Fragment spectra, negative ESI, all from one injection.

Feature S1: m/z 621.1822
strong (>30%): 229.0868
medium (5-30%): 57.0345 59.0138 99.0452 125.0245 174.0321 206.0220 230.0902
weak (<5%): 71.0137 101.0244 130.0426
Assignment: C29H33O15-; most likely C29H34O15 as [M-H]-. No structure assigned. (p = 0.97). Energy setting: 27.5.
Fragment ions: 229.0868 C14H13O3-; 206.0220 C10H6O5-•; 174.0321 C10H6O3-•; 125.0245 C6H5O3-; 101.0244 C4H5O3-; 99.0452 C5H7O2-; 59.0138 C2H3O2-; 57.0345 C3H5O-

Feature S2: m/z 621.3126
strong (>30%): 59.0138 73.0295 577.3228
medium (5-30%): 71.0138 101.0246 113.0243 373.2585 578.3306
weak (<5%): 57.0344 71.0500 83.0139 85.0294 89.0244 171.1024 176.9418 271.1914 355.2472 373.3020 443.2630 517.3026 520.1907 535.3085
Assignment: C29H49O14-; most likely C29H50O14 as [M-H]-. No structure assigned. Likely class: Prenol lipids. (p = 0.92). Energy setting: 27.5.
Fragment ions: 577.3228 C28H49O12- loss of CO2; 271.1914 C15H27O4-; 113.0243 C5H5O3-; 101.0246 C4H5O3-; 89.0244 C3H5O3-; 85.0294 C4H5O2-; 73.0295 C3H5O2-; 71.0138 C3H3O2-; 59.0138 C2H3O2-

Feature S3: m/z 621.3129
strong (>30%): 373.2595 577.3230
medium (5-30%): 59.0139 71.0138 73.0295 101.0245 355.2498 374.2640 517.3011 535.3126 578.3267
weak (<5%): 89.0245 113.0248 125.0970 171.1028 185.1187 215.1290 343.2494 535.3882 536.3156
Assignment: The ion is C29H49O14-. Likely class: Prenol lipids. (p = 0.96). Energy setting: 27.5.
Fragment ions: 577.3230 C28H49O12- loss of CO2; 535.3126 C26H47O11- loss of C3H2O3; 373.2595 C20H37O6-; 355.2498 C20H35O5-; 215.1290 C11H19O4-; 171.1028 C9H15O3-; 101.0245 C4H5O3-; 73.0295 C3H5O2-; 71.0138 C3H3O2-; 59.0139 C2H3O2-

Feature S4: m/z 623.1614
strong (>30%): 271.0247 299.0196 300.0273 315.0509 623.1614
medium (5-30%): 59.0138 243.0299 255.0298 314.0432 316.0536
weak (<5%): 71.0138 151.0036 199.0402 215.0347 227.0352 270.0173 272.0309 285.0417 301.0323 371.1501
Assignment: C28H32O16, seen as [M-H]-. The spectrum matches isorhamnetin-3-O-rutinoside, COc1cc(-c2oc3cc(O)cc(O)c3c(=O)c2OC2OC(COC3OC(C)C(O)C(O)C3O)C(O)C(O)C2O)ccc1O (MSI level 2). The isomer COc1cc(-c2oc3cc(O)cc(O)c3c(=O)c2OCC2OC(OC3OC(C)C(O)C(O)C3O)C(O)C(O)C2O)ccc1O fits about as well. Energy setting: 27.5.
Fragment ions: 623.1614 precursor; 315.0509 C16H11O7-; 314.0432 C16H10O7-•; 300.0273 C15H8O7-•; 285.0417 C15H9O6-; 243.0299 C13H7O5-; 227.0352 C13H7O4-; 199.0402 C12H7O3-

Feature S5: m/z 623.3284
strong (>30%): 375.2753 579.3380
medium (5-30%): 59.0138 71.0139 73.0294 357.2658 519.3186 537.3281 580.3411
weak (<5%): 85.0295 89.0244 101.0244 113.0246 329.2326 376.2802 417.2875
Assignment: The ion is best explained as C29H51O14-. Energy setting: 27.5.
Fragment ions: 579.3380 C28H51O12- loss of CO2; 537.3281 C26H49O11- loss of C3H2O3; 519.3186 C26H47O10- loss of C3H4O4; 375.2753 C20H39O6-; 357.2658 C20H37O5-; 101.0244 C4H5O3-; 73.0294 C3H5O2-; 71.0139 C3H3O2-; 59.0138 C2H3O2-

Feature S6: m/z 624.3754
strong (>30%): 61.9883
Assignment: The ion is C33H54NO10-. (p = 0.92). Energy setting: 27.5.

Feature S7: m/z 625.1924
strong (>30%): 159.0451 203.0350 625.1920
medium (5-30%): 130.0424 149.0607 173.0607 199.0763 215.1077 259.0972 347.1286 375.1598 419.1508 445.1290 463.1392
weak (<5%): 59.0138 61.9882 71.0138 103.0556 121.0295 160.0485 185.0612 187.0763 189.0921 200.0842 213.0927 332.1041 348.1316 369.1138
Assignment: C32H33O13-; most likely C32H34O13 as [M-H]-. No structure assigned. (p = 0.97). Energy setting: 27.5.
Fragment ions: 625.1920 precursor; 463.1392 C26H23O8- loss of C6H10O5; 445.1290 C26H21O7- loss of C6H12O6; 419.1508 C25H23O6-; 375.1598 C24H23O4-; 347.1286 C22H19O4-; 259.0972 C15H15O4-; 215.1077 C14H15O2-; 203.0350 C11H7O4-; 199.0763 C13H11O2-; 189.0921 C12H13O2-; 173.0607 C11H9O2-; 159.0451 C10H7O2-; 149.0607 C9H9O2-; 130.0424 C9H6O-•; 59.0138 C2H3O2-

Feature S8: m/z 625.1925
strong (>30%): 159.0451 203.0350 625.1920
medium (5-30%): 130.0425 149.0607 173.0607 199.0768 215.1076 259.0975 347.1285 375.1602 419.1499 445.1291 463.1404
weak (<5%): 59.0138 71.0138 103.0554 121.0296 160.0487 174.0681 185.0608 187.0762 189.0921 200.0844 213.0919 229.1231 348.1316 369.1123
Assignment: C32H33O13-; most likely C32H34O13 as [M-H]-. No structure assigned. (p = 0.97). Energy setting: 27.5.
Fragment ions: 625.1920 precursor; 463.1404 C26H23O8- loss of C6H10O5; 445.1291 C26H21O7- loss of C6H12O6; 419.1499 C25H23O6-; 375.1602 C24H23O4-; 347.1285 C22H19O4-; 259.0975 C15H15O4-; 215.1076 C14H15O2-; 213.0919 C14H13O2-; 203.0350 C11H7O4-; 199.0768 C13H11O2-; 189.0921 C12H13O2-; 185.0608 C12H9O2-; 173.0607 C11H9O2-; 159.0451 C10H7O2-; 149.0607 C9H9O2-; 130.0425 C9H6O-•

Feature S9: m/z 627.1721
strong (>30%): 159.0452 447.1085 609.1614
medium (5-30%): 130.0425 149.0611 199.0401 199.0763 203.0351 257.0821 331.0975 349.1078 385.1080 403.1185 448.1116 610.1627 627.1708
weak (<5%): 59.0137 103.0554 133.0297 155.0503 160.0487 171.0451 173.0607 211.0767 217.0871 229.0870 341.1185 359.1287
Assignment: Ion formula probably C31H31O14-. (p = 0.81). Energy setting: 27.5.
Fragment ions: 627.1708 precursor; 609.1614 C31H29O13- loss of H2O; 447.1085 C25H19O8- loss of C6H12O6; 403.1185 C24H19O6-; 385.1080 C24H17O5-; 349.1078 C21H17O5-; 331.0975 C21H15O4-; 257.0821 C15H13O4-; 217.0871 C13H13O3-; 211.0767 C14H11O2-; 203.0351 C11H7O4-; 199.0763 C13H11O2-; 199.0401 C12H7O3-; 173.0607 C11H9O2-; 171.0451 C11H7O2-; 159.0452 C10H7O2-; 149.0611 C9H9O2-; 130.0425 C9H6O-•; 59.0137 C2H3O2-

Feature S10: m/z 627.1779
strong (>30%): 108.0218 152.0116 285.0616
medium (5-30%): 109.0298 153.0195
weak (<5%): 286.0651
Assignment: Precursor ion composition C24H35O19-; no structure assigned. Energy setting: 27.5.
Fragment ions: 285.0616 C12H13O8-; 153.0195 C7H5O4-; 152.0116 C7H4O4-•; 109.0298 C6H5O2-; 108.0218 C6H4O2-•

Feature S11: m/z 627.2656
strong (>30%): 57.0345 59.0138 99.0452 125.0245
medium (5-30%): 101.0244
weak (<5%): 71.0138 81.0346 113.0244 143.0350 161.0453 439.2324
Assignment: C30H43O14-; most likely C30H44O14 as [M-H]-. No structure assigned. (p = 0.71). Energy setting: 27.5.
Fragment ions: 125.0245 C6H5O3-; 101.0244 C4H5O3-; 99.0452 C5H7O2-; 71.0138 C3H3O2-; 59.0138 C2H3O2-; 57.0345 C3H5O-

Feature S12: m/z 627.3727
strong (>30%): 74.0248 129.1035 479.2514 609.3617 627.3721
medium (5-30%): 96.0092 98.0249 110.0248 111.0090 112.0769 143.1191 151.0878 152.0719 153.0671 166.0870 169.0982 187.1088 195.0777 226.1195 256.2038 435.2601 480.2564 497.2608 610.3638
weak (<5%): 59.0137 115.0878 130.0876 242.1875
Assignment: C29H51N6O9-; most likely C29H52N6O9 as [M-H]-. No structure assigned. Likely class: Polypeptides. (p = 0.99). Energy setting: 27.5.
Fragment ions: 627.3721 precursor; 609.3617 C29H49N6O8- loss of H2O; 479.2514 C23H35N4O7- loss of C6H16N2O2; 435.2601 C21H39O9- loss of C8H12N6; 256.2038 C13H26N3O2-; 242.1875 C12H24N3O2-; 226.1195 C10H16N3O3-; 195.0777 C9H11N2O3-; 187.1088 C8H15N2O3-; 169.0982 C8H13N2O2-; 166.0870 C9H12NO2-; 153.0671 C7H9N2O2-; 152.0719 C8H10NO2-; 151.0878 C8H11N2O-; 143.1191 C7H15N2O-; 130.0876 C6H12NO2-; 129.1035 C6H13N2O-; 115.0878 C5H11N2O-; 112.0769 C6H10NO-; 111.0090 C5H3O3-; 110.0248 C5H4NO2-; 98.0249 C4H4NO2-; 96.0092 C4H2NO2-; 74.0248 C2H4NO2-; 59.0137 C2H3O2-

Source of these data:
Study organism: Ficus carica
Mass spectrometer: Q Exactive
Title: Reference metabolome of Ficus carica, several tissues, redundant spectra removed
